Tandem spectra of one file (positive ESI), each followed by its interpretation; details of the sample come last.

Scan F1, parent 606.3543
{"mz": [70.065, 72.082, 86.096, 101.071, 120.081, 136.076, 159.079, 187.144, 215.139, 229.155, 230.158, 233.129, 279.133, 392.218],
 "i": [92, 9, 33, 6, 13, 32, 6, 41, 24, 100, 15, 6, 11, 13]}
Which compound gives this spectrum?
C30H48N5O8+; most likely C30H47N5O8 as [M+H]+. No structure assigned. Likely class: Polypeptides. (p = 0.98). RT 2.8 min.
Peaks: m/z 70.065 C4H8N+; m/z 72.082 C4H10N+; m/z 86.096 C5H12N+; m/z 101.071 C4H9N2O+; m/z 120.081 C8H10N+; m/z 136.076 C8H10NO+; m/z 187.144 C9H19N2O2+; m/z 215.139 C10H19N2O3+; m/z 229.155 C11H21N2O3+; m/z 233.129 C13H17N2O2+; m/z 279.133 C14H19N2O4+; m/z 392.218 C20H30N3O5+

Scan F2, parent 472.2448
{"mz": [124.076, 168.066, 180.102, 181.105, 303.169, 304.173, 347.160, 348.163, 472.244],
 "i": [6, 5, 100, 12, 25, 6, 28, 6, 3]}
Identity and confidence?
No annotation. RT 3.3 min.

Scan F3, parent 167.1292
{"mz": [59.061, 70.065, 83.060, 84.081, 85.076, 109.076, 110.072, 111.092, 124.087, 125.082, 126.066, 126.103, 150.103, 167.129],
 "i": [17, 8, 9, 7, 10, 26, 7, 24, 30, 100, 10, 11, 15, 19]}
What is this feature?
The ion is C8H15N4+. (p = 1.00). RT 5.6 min.
Peaks: m/z 59.061 C2H7N2+ (C6H8N2 lost); m/z 70.065 C4H8N+ (C4H7N3 lost); m/z 83.060 C4H7N2+ (C4H8N2 lost); m/z 84.081 C5H10N+ (C3H5N3 lost); m/z 85.076 C4H9N2+ (C4H6N2 lost); m/z 109.076 C6H9N2+ (C2H6N2 lost); m/z 110.072 C5H8N3+ (C3H7N lost); m/z 111.092 C6H11N2+ (C2H4N2 lost); m/z 124.087 C6H10N3+ (C2H5N lost); m/z 125.082 C5H9N4+ (C3H6 lost); m/z 126.103 C6H12N3+ (C2H3N lost); m/z 150.103 C8H12N3+ (NH3 lost); m/z 167.129 precursor

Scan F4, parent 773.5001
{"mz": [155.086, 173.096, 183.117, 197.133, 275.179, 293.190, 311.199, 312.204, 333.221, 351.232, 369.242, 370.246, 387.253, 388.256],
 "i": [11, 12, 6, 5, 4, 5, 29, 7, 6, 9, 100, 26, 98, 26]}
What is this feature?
The ion is C48H69O8+. Likely class: Steroids and steroid derivatives. (p = 0.93). RT 4.5 min.
Peaks: m/z 155.086 C12H11+; m/z 173.096 C12H13O+; m/z 183.117 C14H15+; m/z 197.133 C15H17+; m/z 293.190 C21H25O+; m/z 311.199 C21H27O2+; m/z 333.221 C24H29O+; m/z 351.232 C24H31O2+; m/z 369.242 C24H33O3+; m/z 387.253 C24H35O4+

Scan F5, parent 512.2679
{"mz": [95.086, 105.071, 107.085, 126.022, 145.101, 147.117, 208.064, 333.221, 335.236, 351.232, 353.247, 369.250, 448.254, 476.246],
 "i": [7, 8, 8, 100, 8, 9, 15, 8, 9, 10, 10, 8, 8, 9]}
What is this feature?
Level 3: related to the [M+H-H2O]+ ion of Taurocholic acid, CC(CCC(=O)NCCS(=O)(=O)O)C1CCC2C3C(O)CC4CC(O)CCC4(C)C3CC(O)C12C, with +O -H2 (+13.9793 Da). That gives C26H42NO7S+. The scaffold is a hypothesis. RT 3.4 min.
Peaks: m/z 95.086 C7H11+; m/z 107.085 C8H11+; m/z 126.022 C2H8NO3S+; m/z 145.101 C11H13+; m/z 147.117 C11H15+; m/z 208.064 C7H14NO4S+; m/z 333.221 C24H29O+ (C2H13NO6S lost); m/z 351.232 C24H31O2+ (C2H11NO5S lost)

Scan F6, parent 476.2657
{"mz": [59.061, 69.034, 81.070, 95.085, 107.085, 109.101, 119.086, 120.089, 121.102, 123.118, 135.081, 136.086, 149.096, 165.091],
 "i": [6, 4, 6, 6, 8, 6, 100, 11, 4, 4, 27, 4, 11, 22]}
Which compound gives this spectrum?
Level 4: C25H35N5O3 | [M+Na]+. RT 4.9 min.
Peaks: m/z 59.061 C2H7N2+; m/z 81.070 C6H9+; m/z 95.085 C7H11+; m/z 107.085 C8H11+; m/z 109.101 C8H13+; m/z 119.086 C9H11+; m/z 135.081 C9H11O+; m/z 149.096 C10H13O+; m/z 165.091 C10H13O2+

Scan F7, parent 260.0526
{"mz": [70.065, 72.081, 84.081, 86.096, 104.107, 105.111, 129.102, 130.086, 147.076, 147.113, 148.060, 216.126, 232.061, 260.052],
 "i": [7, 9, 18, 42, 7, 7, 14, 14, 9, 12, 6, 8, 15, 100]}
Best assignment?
C8H15KNO6+; most likely C8H15NO6 as [M+K]+. No structure assigned. Likely class: Organooxygen compounds. Another ion of the same compound would help confirm this. (p = 0.91). RT 0.3 min.
Peaks: m/z 70.065 C4H8N+ (C4H7KO6 lost); m/z 72.081 C4H10N+ (C4H5KO6 lost); m/z 84.081 C5H10N+ (C3H5KO6 lost); m/z 86.096 C5H12N+ (C3H3KO6 lost); m/z 104.107 C5H14NO+ (C3HKO5 lost); m/z 130.086 C6H12NO2+ (C2H3KO4 lost); m/z 148.060 C5H10NO4+ (C3H5KO2 lost); m/z 260.052 precursor

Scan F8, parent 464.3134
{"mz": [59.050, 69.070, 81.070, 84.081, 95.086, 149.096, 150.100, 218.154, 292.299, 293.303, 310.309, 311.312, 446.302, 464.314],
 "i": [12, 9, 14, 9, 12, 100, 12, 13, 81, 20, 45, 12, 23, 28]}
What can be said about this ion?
The ion is C25H47KNO4+. Likely class: Fatty Acyls. Another ion of the same compound would help confirm this. (p = 0.94). RT 5.3 min.
Peaks: m/z 59.050 C3H7O+; m/z 69.070 C5H9+; m/z 81.070 C6H9+; m/z 84.081 C5H10N+; m/z 95.086 C7H11+; m/z 149.096 C10H13O+; m/z 218.154 C14H20NO+; m/z 292.299 C20H38N+ (C5H9KO4 lost); m/z 310.309 C20H40NO+ (C5H7KO3 lost); m/z 446.302 C25H45KNO3+ (H2O lost); m/z 464.314 precursor

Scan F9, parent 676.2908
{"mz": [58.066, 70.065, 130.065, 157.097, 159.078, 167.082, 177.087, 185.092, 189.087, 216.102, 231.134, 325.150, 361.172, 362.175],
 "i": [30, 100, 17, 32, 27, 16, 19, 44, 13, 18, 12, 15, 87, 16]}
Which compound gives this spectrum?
C30H42N7O11+; most likely C30H41N7O11 as [M+H]+. No structure assigned. Likely class: Polypeptides. (p = 0.91). RT 1.9 min.
Peaks: m/z 58.066 C3H8N+; m/z 70.065 C4H8N+; m/z 130.065 C9H8N+; m/z 157.097 C7H13N2O2+; m/z 159.078 C9H9N3+•; m/z 167.082 C8H11N2O2+; m/z 177.087 C6H13N2O4+; m/z 185.092 C8H13N2O3+; m/z 216.102 C13H14NO2+; m/z 231.134 C10H19N2O4+

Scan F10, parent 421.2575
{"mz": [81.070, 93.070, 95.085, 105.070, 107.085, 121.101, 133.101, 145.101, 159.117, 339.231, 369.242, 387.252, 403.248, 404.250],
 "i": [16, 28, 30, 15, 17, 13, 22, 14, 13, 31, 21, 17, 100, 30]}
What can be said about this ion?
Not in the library, but it fragments like Digitoxigenin (CC12CCC(O)CC1CCC1C2CCC2(C)C(C3=CC(=O)OC3)CCC12O) offset by +46.0055 = +CH2O2. So [M+H]+ of C24H36O6. The link is tentative. RT 4.1 min.
Peaks: m/z 81.070 C6H9+; m/z 93.070 C7H9+; m/z 95.085 C7H11+; m/z 105.070 C8H9+; m/z 107.085 C8H11+; m/z 121.101 C9H13+; m/z 133.101 C10H13+; m/z 145.101 C11H13+; m/z 159.117 C12H15+; m/z 339.231 C23H31O2+ (CH6O4 lost); m/z 403.248 C24H35O5+ (H2O lost)

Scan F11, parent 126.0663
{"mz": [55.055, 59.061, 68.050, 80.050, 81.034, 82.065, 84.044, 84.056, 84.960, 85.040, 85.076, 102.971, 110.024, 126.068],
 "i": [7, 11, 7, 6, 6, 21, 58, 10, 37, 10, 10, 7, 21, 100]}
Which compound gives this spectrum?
C5H8N3O+; most likely C5H7N3O as [M+H]+. No structure assigned. (p = 0.98). RT 5.2 min.
Structure candidates for C5H7N3O [M+H]+, most likely first: 0.27 2-amino-4-hydroxy-6-methylpyrimidine, Cc1cc(O)nc(N)n1; 0.03 5-methylcytosine, Cc1cnc(=O)[nH]c1N; 0.70 something else
Peaks: m/z 55.055 C4H7+ (CHN3O lost); m/z 59.061 C2H7N2+ (C3HNO lost); m/z 68.050 C4H6N+ (CH2N2O lost); m/z 84.044 C4H6NO+ (CH2N2 lost); m/z 84.056 C3H6N3+ (C2H2O lost); m/z 85.040 C3H5N2O+ (C2H3N lost)

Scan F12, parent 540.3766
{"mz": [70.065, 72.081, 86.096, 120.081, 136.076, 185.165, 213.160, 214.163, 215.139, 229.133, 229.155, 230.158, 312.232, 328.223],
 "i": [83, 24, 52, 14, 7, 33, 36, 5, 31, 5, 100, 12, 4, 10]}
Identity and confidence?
C27H50N5O6+; most likely C27H49N5O6 as [M+H]+. No structure assigned. (p = 0.99). RT 2.9 min.
Peaks: m/z 70.065 C4H8N+; m/z 72.081 C4H10N+; m/z 86.096 C5H12N+; m/z 120.081 C8H10N+; m/z 136.076 C8H10NO+; m/z 185.165 C10H21N2O+; m/z 213.160 C11H21N2O2+; m/z 215.139 C10H19N2O3+; m/z 229.133 C14H17N2O+; m/z 229.155 C11H21N2O3+; m/z 328.223 C16H30N3O4+

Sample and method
Organism or sample type: Mus musculus
MS platform: Q-Exactive
Preparation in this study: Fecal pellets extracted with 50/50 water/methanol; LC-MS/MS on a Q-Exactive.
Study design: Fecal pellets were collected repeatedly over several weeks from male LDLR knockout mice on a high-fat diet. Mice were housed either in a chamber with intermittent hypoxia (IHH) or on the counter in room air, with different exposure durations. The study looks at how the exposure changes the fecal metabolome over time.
This injection: cage: 7; treatment: room air control; material: feces; extract: 50/50 water/methanol; medium: high-fat diet; genotype: LDLR knockout; time: collection 13; latitude and longitude as deposited: 32.84 N, 117.26 W; dose: 6 weeks; setting: On counter
Project: Mouse Fecal Metabolites
Tags: Mouse, Fecal, Feces
MassIVE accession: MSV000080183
